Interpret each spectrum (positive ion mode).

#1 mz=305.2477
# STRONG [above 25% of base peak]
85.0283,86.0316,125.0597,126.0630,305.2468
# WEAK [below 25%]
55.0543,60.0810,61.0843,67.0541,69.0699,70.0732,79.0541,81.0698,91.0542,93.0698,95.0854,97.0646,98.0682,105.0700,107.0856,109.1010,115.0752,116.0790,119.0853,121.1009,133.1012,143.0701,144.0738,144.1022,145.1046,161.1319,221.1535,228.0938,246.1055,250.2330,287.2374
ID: Composition C20H33O2+; not identified further. Estimated probability 1.00. Retention time: 79 s.
Assigned peaks: m/z 55.0543 C4H7+ | m/z 67.0541 C5H7+ | m/z 69.0699 C5H9+ | m/z 79.0541 C6H7+ | m/z 81.0698 C6H9+ | m/z 85.0283 C4H5O2+ | m/z 91.0542 C7H7+ | m/z 93.0698 C7H9+ | m/z 95.0854 C7H11+ | m/z 97.0646 C6H9O+ | m/z 105.0700 C8H9+ | m/z 107.0856 C8H11+ (C12H22O2 lost) | m/z 109.1010 C8H13+ (C12H20O2 lost) | m/z 115.0752 C6H11O2+ (C14H22 lost) | m/z 119.0853 C9H11+ (C11H22O2 lost) | m/z 121.1009 C9H13+ (C11H20O2 lost) | m/z 125.0597 C7H9O2+ (C13H24 lost) | m/z 133.1012 C10H13+ (C10H20O2 lost) | m/z 161.1319 C12H17+ (C8H16O2 lost) | m/z 221.1535 C14H21O2+ (C6H12 lost) | m/z 305.2468 C20H33O2+ (precursor)

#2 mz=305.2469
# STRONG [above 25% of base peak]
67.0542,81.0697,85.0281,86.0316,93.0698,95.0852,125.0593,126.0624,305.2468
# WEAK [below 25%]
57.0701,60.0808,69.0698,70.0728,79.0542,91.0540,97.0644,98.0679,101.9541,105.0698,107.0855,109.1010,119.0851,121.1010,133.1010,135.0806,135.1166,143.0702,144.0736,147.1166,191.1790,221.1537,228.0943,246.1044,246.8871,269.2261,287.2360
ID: Composition C20H33O2+; not identified further. Estimated probability 1.00. Retention time: 134 s.
Assigned peaks: m/z 57.0701 C4H9+ | m/z 67.0542 C5H7+ | m/z 69.0698 C5H9+ | m/z 79.0542 C6H7+ | m/z 81.0697 C6H9+ | m/z 85.0281 C4H5O2+ | m/z 91.0540 C7H7+ | m/z 93.0698 C7H9+ | m/z 95.0852 C7H11+ | m/z 97.0644 C6H9O+ | m/z 105.0698 C8H9+ | m/z 107.0855 C8H11+ (C12H22O2 lost) | m/z 109.1010 C8H13+ (C12H20O2 lost) | m/z 119.0851 C9H11+ (C11H22O2 lost) | m/z 121.1010 C9H13+ (C11H20O2 lost) | m/z 125.0593 C7H9O2+ (C13H24 lost) | m/z 133.1010 C10H13+ (C10H20O2 lost) | m/z 135.0806 C9H11O+ (C11H22O lost) | m/z 135.1166 C10H15+ (C10H18O2 lost) | m/z 147.1166 C11H15+ (C9H18O2 lost) | m/z 191.1790 C14H23+ (C6H10O2 lost) | m/z 221.1537 C14H21O2+ (C6H12 lost) | m/z 269.2261 C20H29+ (2 H2O lost) | m/z 287.2360 C20H31O+ (H2O lost) | m/z 305.2468 C20H33O2+ (precursor)

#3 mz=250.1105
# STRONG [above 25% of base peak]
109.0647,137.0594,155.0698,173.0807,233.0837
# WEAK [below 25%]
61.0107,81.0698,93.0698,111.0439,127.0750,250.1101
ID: Ion C10H20NO4S+, likely [M+NH4]+ of C10H16O4S; structure open. Estimated probability 0.92. Retention time: 187 s.
Assigned peaks: m/z 61.0107 C2H5S+ (C8H15NO4 lost) | m/z 81.0698 C6H9+ (C4H11NO4S lost) | m/z 93.0698 C7H9+ (C3H11NO4S lost) | m/z 109.0647 C7H9O+ (C3H11NO3S lost) | m/z 111.0439 C6H7O2+ (C4H13NO2S lost) | m/z 127.0750 C7H11O2+ (C3H9NO2S lost) | m/z 137.0594 C8H9O2+ (C2H11NO2S lost) | m/z 155.0698 C8H11O3+ (C2H9NOS lost) | m/z 173.0807 C8H13O4+ (C2H7NS lost) | m/z 233.0837 C10H17O4S+ (NH3 lost) | m/z 250.1101 C10H20NO4S+ (precursor)

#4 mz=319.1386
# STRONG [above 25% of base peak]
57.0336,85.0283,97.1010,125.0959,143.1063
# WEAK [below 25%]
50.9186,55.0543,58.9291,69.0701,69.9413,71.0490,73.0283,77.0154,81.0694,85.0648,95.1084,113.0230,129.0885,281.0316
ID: Composition C14H23O8+; not identified further. Estimated probability 1.00. Retention time: 200 s.
Assigned peaks: m/z 55.0543 C4H7+ | m/z 57.0336 C3H5O+ | m/z 69.0701 C5H9+ | m/z 71.0490 C4H7O+ | m/z 73.0283 C3H5O2+ | m/z 81.0694 C6H9+ | m/z 85.0283 C4H5O2+ | m/z 85.0648 C5H9O+ | m/z 97.1010 C7H13+ | m/z 113.0230 C5H5O3+ | m/z 125.0959 C8H13O+ (C6H10O7 lost) | m/z 143.1063 C8H15O2+ (C6H8O6 lost)

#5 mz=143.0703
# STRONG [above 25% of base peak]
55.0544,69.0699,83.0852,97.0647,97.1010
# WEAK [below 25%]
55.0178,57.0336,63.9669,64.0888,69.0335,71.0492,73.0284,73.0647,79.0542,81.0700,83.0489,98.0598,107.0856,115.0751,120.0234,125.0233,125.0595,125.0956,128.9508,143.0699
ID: Composition C7H11O3+; not identified further. Estimated probability 1.00. Retention time: 213 s.
Structure candidates, most likely first: pimelic acid, O=C(O)CCCCCC(=O)O as [M+H-H2O]+ (0.19) | 3-methyloxepane-2,7-dione, CC1CCCC(=O)OC1=O as [M+H]+ (0.07) | oxocane-2,7-dione, O=C1CCCCC(=O)OC1 as [M+H]+ (0.04) | not listed (0.70)
Assigned peaks: m/z 55.0178 C3H3O+ (C4H8O2 lost) | m/z 55.0544 C4H7+ (C3H4O3 lost) | m/z 57.0336 C3H5O+ (C4H6O2 lost) | m/z 69.0335 C4H5O+ (C3H6O2 lost) | m/z 69.0699 C5H9+ (C2H2O3 lost) | m/z 71.0492 C4H7O+ (C3H4O2 lost) | m/z 73.0284 C3H5O2+ (C4H6O lost) | m/z 73.0647 C4H9O+ (C3H2O2 lost) | m/z 79.0542 C6H7+ (CH2O2 + H2O lost) | m/z 81.0700 C6H9+ (CH2O3 lost) | m/z 83.0489 C5H7O+ (C2H4O2 lost) | m/z 97.0647 C6H9O+ (CH2O2 lost) | m/z 115.0751 C6H11O2+ (CO lost) | m/z 125.0595 C7H9O2+ (H2O lost) | m/z 143.0699 C7H11O3+ (precursor)

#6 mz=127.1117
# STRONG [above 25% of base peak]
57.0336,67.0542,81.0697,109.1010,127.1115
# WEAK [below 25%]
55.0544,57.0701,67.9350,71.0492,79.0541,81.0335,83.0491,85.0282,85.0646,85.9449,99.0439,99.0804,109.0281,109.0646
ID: Composition C8H15O+; not identified further. Class: Organooxygen compounds. Estimated probability 1.00. Retention time: 228 s.
Assigned peaks: m/z 55.0544 C4H7+ (C4H8O lost) | m/z 57.0336 C3H5O+ (C5H10 lost) | m/z 67.0542 C5H7+ (C3H8O lost) | m/z 71.0492 C4H7O+ (C4H8 lost) | m/z 79.0541 C6H7+ (C2H8O lost) | m/z 81.0697 C6H9+ (C2H6O lost) | m/z 85.0646 C5H9O+ (C3H6 lost) | m/z 99.0804 C6H11O+ (C2H4 lost) | m/z 109.1010 C8H13+ (H2O lost) | m/z 127.1115 C8H15O+ (precursor)

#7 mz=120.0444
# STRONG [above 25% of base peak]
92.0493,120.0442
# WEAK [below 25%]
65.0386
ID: Ion C7H6NO+, likely [M+H]+ of C7H5NO; structure open. Estimated probability 0.99. Retention time: 230 s.
Structure candidates for C7H5NO [M+H]+, most likely first: 2-Hydroxybenzonitrile, N#Cc1ccccc1O (0.44) | 4-Hydroxybenzonitrile, N#Cc1ccc(O)cc1 (0.06) | Anthranil, c1ccc2nocc2c1 (0.03) | not listed (0.47)
Assigned peaks: m/z 65.0386 C5H5+ (C2HNO lost) | m/z 92.0493 C6H6N+ (CO lost) | m/z 120.0442 C7H6NO+ (precursor)

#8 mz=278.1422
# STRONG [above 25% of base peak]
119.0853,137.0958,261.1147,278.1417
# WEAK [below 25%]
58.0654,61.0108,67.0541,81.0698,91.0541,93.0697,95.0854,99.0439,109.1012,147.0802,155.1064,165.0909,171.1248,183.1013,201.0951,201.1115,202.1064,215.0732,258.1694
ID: Ion C12H24NO4S+, likely [M+NH4]+ of C12H20O4S; structure open. Estimated probability 0.95. Retention time: 231 s.
Assigned peaks: m/z 61.0108 C2H5S+ | m/z 67.0541 C5H7+ | m/z 81.0698 C6H9+ (C6H15NO4S lost) | m/z 91.0541 C7H7+ (C5H17NO4S lost) | m/z 93.0697 C7H9+ (C5H15NO4S lost) | m/z 95.0854 C7H11+ (C5H13NO4S lost) | m/z 109.1012 C8H13+ (C4H11NO4S lost) | m/z 119.0853 C9H11+ (C3H13NO4S lost) | m/z 137.0958 C9H13O+ (C3H11NO3S lost) | m/z 147.0802 C10H11O+ (C2H13NO3S lost) | m/z 155.1064 C9H15O2+ (C3H9NO2S lost) | m/z 165.0909 C10H13O2+ (C2H11NO2S lost) | m/z 183.1013 C10H15O3+ (C2H9NOS lost) | m/z 201.1115 C10H17O4+ (C2H7NS lost) | m/z 215.0732 C10H15O3S+ (C2H9NO lost) | m/z 261.1147 C12H21O4S+ (NH3 lost) | m/z 278.1417 C12H24NO4S+ (precursor)

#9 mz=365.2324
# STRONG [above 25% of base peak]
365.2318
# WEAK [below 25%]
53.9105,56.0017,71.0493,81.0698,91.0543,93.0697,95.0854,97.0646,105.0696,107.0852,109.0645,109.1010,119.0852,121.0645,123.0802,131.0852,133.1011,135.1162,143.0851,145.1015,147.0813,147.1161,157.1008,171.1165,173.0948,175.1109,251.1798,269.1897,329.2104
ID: Ion C21H33O5+, likely [M+H]+ of C21H32O5; structure open. Class: Steroids and steroid derivatives. Estimated probability 0.92. Retention time: 236 s.
Structure candidates for C21H32O5 [M+H]+, most likely first: 20alpha-Dihydrocortisol, CC12CCC(=O)C=C1CCC1C2C(O)CC2(C)C1CCC2(O)C(O)CO (0.46) | CC12C(=CC(=O)CC1O)CCC1C2CCC2(C)C1CCC2(O)C(O)CO (0.08) | not listed (0.46)
Assigned peaks: m/z 71.0493 C4H7O+ | m/z 81.0698 C6H9+ | m/z 91.0543 C7H7+ | m/z 93.0697 C7H9+ | m/z 95.0854 C7H11+ | m/z 97.0646 C6H9O+ | m/z 105.0696 C8H9+ | m/z 107.0852 C8H11+ | m/z 109.0645 C7H9O+ | m/z 109.1010 C8H13+ | m/z 119.0852 C9H11+ | m/z 121.0645 C8H9O+ | m/z 123.0802 C8H11O+ | m/z 131.0852 C10H11+ | m/z 133.1011 C10H13+ | m/z 135.1162 C10H15+ | m/z 143.0851 C11H11+ | m/z 145.1015 C11H13+ | m/z 147.1161 C11H15+ | m/z 157.1008 C12H13+ | m/z 171.1165 C13H15+ (C8H18O5 lost) | m/z 173.0948 C12H13O+ (C9H20O4 lost) | m/z 175.1109 C12H15O+ (C9H18O4 lost) | m/z 251.1798 C19H23+ (C2H10O5 lost) | m/z 269.1897 C19H25O+ (C2H8O4 lost) | m/z 329.2104 C21H29O3+ (2 H2O lost) | m/z 365.2318 C21H33O5+ (precursor)

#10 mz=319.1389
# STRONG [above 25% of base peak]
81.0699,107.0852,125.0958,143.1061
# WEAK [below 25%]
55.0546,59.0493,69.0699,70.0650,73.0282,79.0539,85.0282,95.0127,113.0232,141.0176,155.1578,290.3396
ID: Composition C14H23O8+; not identified further. Estimated probability 0.99. Retention time: 242 s.
Assigned peaks: m/z 55.0546 C4H7+ | m/z 59.0493 C3H7O+ | m/z 69.0699 C5H9+ | m/z 73.0282 C3H5O2+ | m/z 79.0539 C6H7+ | m/z 81.0699 C6H9+ | m/z 85.0282 C4H5O2+ | m/z 95.0127 C5H3O2+ | m/z 107.0852 C8H11+ | m/z 113.0232 C5H5O3+ | m/z 125.0958 C8H13O+ (C6H10O7 lost) | m/z 141.0176 C6H5O4+ (C8H18O4 lost) | m/z 143.1061 C8H15O2+ (C6H8O6 lost)

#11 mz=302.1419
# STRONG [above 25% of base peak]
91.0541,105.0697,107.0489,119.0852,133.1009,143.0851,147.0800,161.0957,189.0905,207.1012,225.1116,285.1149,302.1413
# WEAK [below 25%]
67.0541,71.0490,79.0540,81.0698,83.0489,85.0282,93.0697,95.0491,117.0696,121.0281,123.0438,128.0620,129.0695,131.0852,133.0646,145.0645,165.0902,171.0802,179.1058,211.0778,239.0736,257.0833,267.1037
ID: Ion C14H24NO4S+, likely [M+NH4]+ of C14H20O4S; structure open. Estimated probability 0.91. Retention time: 249 s.
Assigned peaks: m/z 67.0541 C5H7+ | m/z 71.0490 C4H7O+ | m/z 79.0540 C6H7+ | m/z 81.0698 C6H9+ | m/z 83.0489 C5H7O+ | m/z 85.0282 C4H5O2+ | m/z 91.0541 C7H7+ | m/z 93.0697 C7H9+ | m/z 95.0491 C6H7O+ | m/z 105.0697 C8H9+ (C6H15NO4S lost) | m/z 107.0489 C7H7O+ (C7H17NO3S lost) | m/z 117.0696 C9H9+ (C5H15NO4S lost) | m/z 119.0852 C9H11+ (C5H13NO4S lost) | m/z 121.0281 C7H5O2+ (C7H19NO2S lost) | m/z 123.0438 C7H7O2+ (C7H17NO2S lost) | m/z 129.0695 C10H9+ (C4H15NO4S lost) | m/z 131.0852 C10H11+ (C4H13NO4S lost) | m/z 133.0646 C9H9O+ (C5H15NO3S lost) | m/z 133.1009 C10H13+ (C4H11NO4S lost) | m/z 143.0851 C11H11+ (C3H13NO4S lost) | m/z 145.0645 C10H9O+ (C4H15NO3S lost) | m/z 147.0800 C10H11O+ (C4H13NO3S lost) | m/z 161.0957 C11H13O+ (C3H11NO3S lost) | m/z 165.0902 C10H13O2+ (C4H11NO2S lost) | m/z 171.0802 C12H11O+ (C2H13NO3S lost) | m/z 179.1058 C11H15O2+ (C3H9NO2S lost) | m/z 189.0905 C12H13O2+ (C2H11NO2S lost) | m/z 207.1012 C12H15O3+ (C2H9NOS lost) | m/z 211.0778 C11H15O2S+ (C3H9NO2 lost) | m/z 225.1116 C12H17O4+ (C2H7NS lost) | m/z 239.0736 C12H15O3S+ (C2H9NO lost) | m/z 257.0833 C12H17O4S+ (C2H7N lost) | m/z 267.1037 C14H19O3S+ (H2O + NH3 lost) | m/z 285.1149 C14H21O4S+ (NH3 lost) | m/z 302.1413 C14H24NO4S+ (precursor)

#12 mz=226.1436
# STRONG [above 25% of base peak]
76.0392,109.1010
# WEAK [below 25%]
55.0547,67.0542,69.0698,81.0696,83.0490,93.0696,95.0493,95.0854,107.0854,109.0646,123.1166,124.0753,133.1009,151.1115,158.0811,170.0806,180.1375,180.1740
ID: Composition C12H20NO3+; not identified further. Estimated probability 1.00. Retention time: 252 s.
Assigned peaks: m/z 67.0542 C5H7+ (C7H13NO3 lost) | m/z 69.0698 C5H9+ (C7H11NO3 lost) | m/z 76.0392 C2H6NO2+ (C10H14O lost) | m/z 81.0696 C6H9+ (C6H11NO3 lost) | m/z 93.0696 C7H9+ (C5H11NO3 lost) | m/z 107.0854 C8H11+ (C4H9NO3 lost) | m/z 109.1010 C8H13+ (C4H7NO3 lost) | m/z 123.1166 C9H15+ (C3H5NO3 lost) | m/z 124.0753 C7H10NO+ (C5H10O2 lost) | m/z 151.1115 C10H15O+ (C2H5NO2 lost) | m/z 158.0811 C7H12NO3+ (C5H8 lost) | m/z 170.0806 C8H12NO3+ (C4H8 lost) | m/z 180.1375 C11H18NO+ (CH2O2 lost)

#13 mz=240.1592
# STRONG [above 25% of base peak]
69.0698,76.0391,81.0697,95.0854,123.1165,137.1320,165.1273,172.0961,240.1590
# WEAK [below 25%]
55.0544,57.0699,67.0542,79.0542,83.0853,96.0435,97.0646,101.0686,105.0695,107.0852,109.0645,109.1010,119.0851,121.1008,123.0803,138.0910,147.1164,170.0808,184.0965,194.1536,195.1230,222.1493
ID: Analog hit: 3-hydroxynonanoyl glycine | CCCCCCC(O)CC(=O)NCC(=O)O | [M+H-H2O]+ | delta +26.0157 | +C2H2. Ion formula C13H22NO3+. The formula is firmer than the structure. Retention time: 266 s.
Assigned peaks: m/z 55.0544 C4H7+ (C9H15NO3 lost) | m/z 57.0699 C4H9+ (C9H13NO3 lost) | m/z 67.0542 C5H7+ (C8H15NO3 lost) | m/z 69.0698 C5H9+ (C8H13NO3 lost) | m/z 76.0391 C2H6NO2+ (C11H16O lost) | m/z 79.0542 C6H7+ (C7H15NO3 lost) | m/z 81.0697 C6H9+ (C7H13NO3 lost) | m/z 83.0853 C6H11+ (C7H11NO3 lost) | m/z 95.0854 C7H11+ (C6H11NO3 lost) | m/z 97.0646 C6H9O+ (C7H13NO2 lost) | m/z 105.0695 C8H9+ (C5H13NO3 lost) | m/z 107.0852 C8H11+ (C5H11NO3 lost) | m/z 109.0645 C7H9O+ (C6H13NO2 lost) | m/z 109.1010 C8H13+ (C5H9NO3 lost) | m/z 119.0851 C9H11+ (C4H11NO3 lost) | m/z 121.1008 C9H13+ (C4H9NO3 lost) | m/z 123.0803 C8H11O+ (C5H11NO2 lost) | m/z 123.1165 C9H15+ (C4H7NO3 lost) | m/z 137.1320 C10H17+ (C3H5NO3 lost) | m/z 138.0910 C8H12NO+ (C5H10O2 lost) | m/z 147.1164 C11H15+ (C2H7NO3 lost) | m/z 165.1273 C11H17O+ (C2H5NO2 lost) | m/z 194.1536 C12H20NO+ (CH2O2 lost) | m/z 222.1493 C13H20NO2+ (H2O lost) | m/z 240.1590 C13H22NO3+ (precursor)

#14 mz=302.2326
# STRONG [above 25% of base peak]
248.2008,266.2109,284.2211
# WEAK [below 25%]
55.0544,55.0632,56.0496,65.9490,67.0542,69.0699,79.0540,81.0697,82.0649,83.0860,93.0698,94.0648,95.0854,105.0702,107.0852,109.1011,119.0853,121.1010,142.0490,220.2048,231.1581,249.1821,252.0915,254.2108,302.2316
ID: Composition C16H32NO4+; not identified further. Estimated probability 1.00. Retention time: 293 s.
Structure candidates for C16H31NO4 [M+H]+, most likely first: O=C(O)CCCCCCCCCC1CCC(O)C(CO)N1 (in silico) (0.11) | not listed (0.89)
Assigned peaks: m/z 55.0544 C4H7+ | m/z 56.0496 C3H6N+ | m/z 67.0542 C5H7+ | m/z 69.0699 C5H9+ | m/z 79.0540 C6H7+ | m/z 81.0697 C6H9+ | m/z 82.0649 C5H8N+ | m/z 83.0860 C6H11+ | m/z 93.0698 C7H9+ | m/z 94.0648 C6H8N+ | m/z 95.0854 C7H11+ | m/z 105.0702 C8H9+ (C8H23NO4 lost) | m/z 107.0852 C8H11+ (C8H21NO4 lost) | m/z 109.1011 C8H13+ (C8H19NO4 lost) | m/z 119.0853 C9H11+ (C7H21NO4 lost) | m/z 121.1010 C9H13+ (C7H19NO4 lost) | m/z 220.2048 C15H26N+ (CH6O4 lost) | m/z 231.1581 C12H23O4+ (C4H9N lost) | m/z 248.2008 C16H26NO+ (3 H2O lost) | m/z 254.2108 C15H28NO2+ (CH4O2 lost) | m/z 266.2109 C16H28NO2+ (2 H2O lost) | m/z 284.2211 C16H30NO3+ (H2O lost) | m/z 302.2316 C16H32NO4+ (precursor)

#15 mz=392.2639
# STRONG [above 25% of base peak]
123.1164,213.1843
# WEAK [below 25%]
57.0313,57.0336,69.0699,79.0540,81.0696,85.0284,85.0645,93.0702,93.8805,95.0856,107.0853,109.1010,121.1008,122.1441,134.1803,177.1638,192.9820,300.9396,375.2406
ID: Ion C19H38NO7+, likely [M+NH4]+ of C19H34O7; structure open. Estimated probability 0.97. Retention time: 318 s.
Assigned peaks: m/z 57.0336 C3H5O+ | m/z 69.0699 C5H9+ | m/z 79.0540 C6H7+ | m/z 81.0696 C6H9+ | m/z 85.0284 C4H5O2+ | m/z 85.0645 C5H9O+ | m/z 93.0702 C7H9+ | m/z 95.0856 C7H11+ | m/z 107.0853 C8H11+ | m/z 109.1010 C8H13+ | m/z 121.1008 C9H13+ | m/z 123.1164 C9H15+ | m/z 177.1638 C13H21+ | m/z 213.1843 C13H25O2+ (C6H13NO5 lost)

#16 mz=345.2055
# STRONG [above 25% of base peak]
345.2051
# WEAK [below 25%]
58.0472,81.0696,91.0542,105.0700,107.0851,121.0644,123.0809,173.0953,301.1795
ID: Ion C21H29O4+, likely [M+H]+ of C21H28O4; structure open. Class: Steroids and steroid derivatives. Estimated probability 1.00. Retention time: 322 s.
Structure candidates, most likely first: 21-hydroxypregn-4-ene-3,11,20-trione, CC12CCC(=O)C=C1CCC1C2C(=O)CC2(C)C(C(=O)CO)CCC12 as [M+H]+ (0.49) | CC(=O)C1CCC2C3CCC4=CC(=O)CC(O)C4(C)C3C(=O)CC12C as [M+H]+ (0.08) | 21-Deoxycortisone, CC(=O)C1(O)CCC2C3CCC4=CC(=O)CCC4(C)C3C(=O)CC21C as [M+H]+ (0.07) | Hydrocortisone, CC12CCC(=O)C=C1CCC1C2C(O)CC2(C)C1CCC2(O)C(=O)CO as [M+H-H2O]+ (0.04) | CC(=O)C1(O)CCC2C3C(=O)C=C4CC(=O)CCC4(C)C3CCC21C as [M+H]+ (0.03) | not listed (0.29)
Assigned peaks: m/z 81.0696 C6H9+ | m/z 91.0542 C7H7+ | m/z 105.0700 C8H9+ | m/z 107.0851 C8H11+ | m/z 121.0644 C8H9O+ | m/z 123.0809 C8H11O+ | m/z 173.0953 C12H13O+ (C9H16O3 lost) | m/z 301.1795 C19H25O3+ (C2H4O lost) | m/z 345.2051 C21H29O4+ (precursor)

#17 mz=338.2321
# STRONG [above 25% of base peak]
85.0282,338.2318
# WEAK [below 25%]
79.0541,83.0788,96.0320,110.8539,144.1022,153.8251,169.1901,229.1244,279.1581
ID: [M+H]+ of CAR 12:3, C19H31NO4 (rule-based lipid annotation). Retention time: 322 s.
Assigned peaks: m/z 79.0541 C6H7+ | m/z 85.0282 C4H5O2+ | m/z 144.1022 C7H14NO2+ (C12H18O2 lost) | m/z 279.1581 C16H23O4+ (C3H9N lost) | m/z 338.2318 C19H32NO4+ (precursor)

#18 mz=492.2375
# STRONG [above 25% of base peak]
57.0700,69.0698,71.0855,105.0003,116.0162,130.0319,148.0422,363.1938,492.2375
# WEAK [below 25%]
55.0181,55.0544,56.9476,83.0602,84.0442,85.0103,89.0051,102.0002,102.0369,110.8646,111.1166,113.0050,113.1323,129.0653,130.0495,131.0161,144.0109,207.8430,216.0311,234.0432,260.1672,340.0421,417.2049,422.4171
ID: Ion C21H38N3O8S+, likely [M+H]+ of C21H37N3O8S; structure open. Class: Carboxylic acids and derivatives. Estimated probability 0.97. Retention time: 331 s.
Structure candidates for C21H37N3O8S [M+H]+, most likely first: CCCCC(CC)COC(=O)CCSCC(NC(=O)CCC(N)C(=O)O)C(=O)NCC(=O)O (in silico) (0.13) | CCCCCCCCOC(=O)CCSCC(NC(=O)CCC(N)C(=O)O)C(=O)NCC(=O)O (in silico) (0.04) | not listed (0.83)
Assigned peaks: m/z 55.0181 C3H3O+ | m/z 55.0544 C4H7+ | m/z 57.0700 C4H9+ | m/z 69.0698 C5H9+ | m/z 71.0855 C5H11+ | m/z 83.0602 C4H7N2+ | m/z 84.0442 C4H6NO+ | m/z 85.0103 C4H5S+ | m/z 89.0051 C3H5OS+ | m/z 102.0002 C3H4NOS+ | m/z 102.0369 C4H8NS+ | m/z 105.0003 C3H5O2S+ | m/z 111.1166 C8H15+ | m/z 113.0050 C5H5OS+ | m/z 113.1323 C8H17+ | m/z 116.0162 C4H6NOS+ | m/z 129.0653 C5H9N2O2+ | m/z 130.0319 C5H8NOS+ | m/z 130.0495 C5H8NO3+ | m/z 131.0161 C5H7O2S+ | m/z 144.0109 C5H6NO2S+ | m/z 148.0422 C5H10NO2S+ | m/z 234.0432 C8H12NO5S+ | m/z 260.1672 C13H26NO2S+ | m/z 363.1938 C16H31N2O5S+ (C5H7NO3 lost) | m/z 417.2049 C19H33N2O6S+ (C2H5NO2 lost) | m/z 492.2375 C21H38N3O8S+ (precursor)

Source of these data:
Sample origin: Mus musculus
Acquired on: Q Exactive
Study: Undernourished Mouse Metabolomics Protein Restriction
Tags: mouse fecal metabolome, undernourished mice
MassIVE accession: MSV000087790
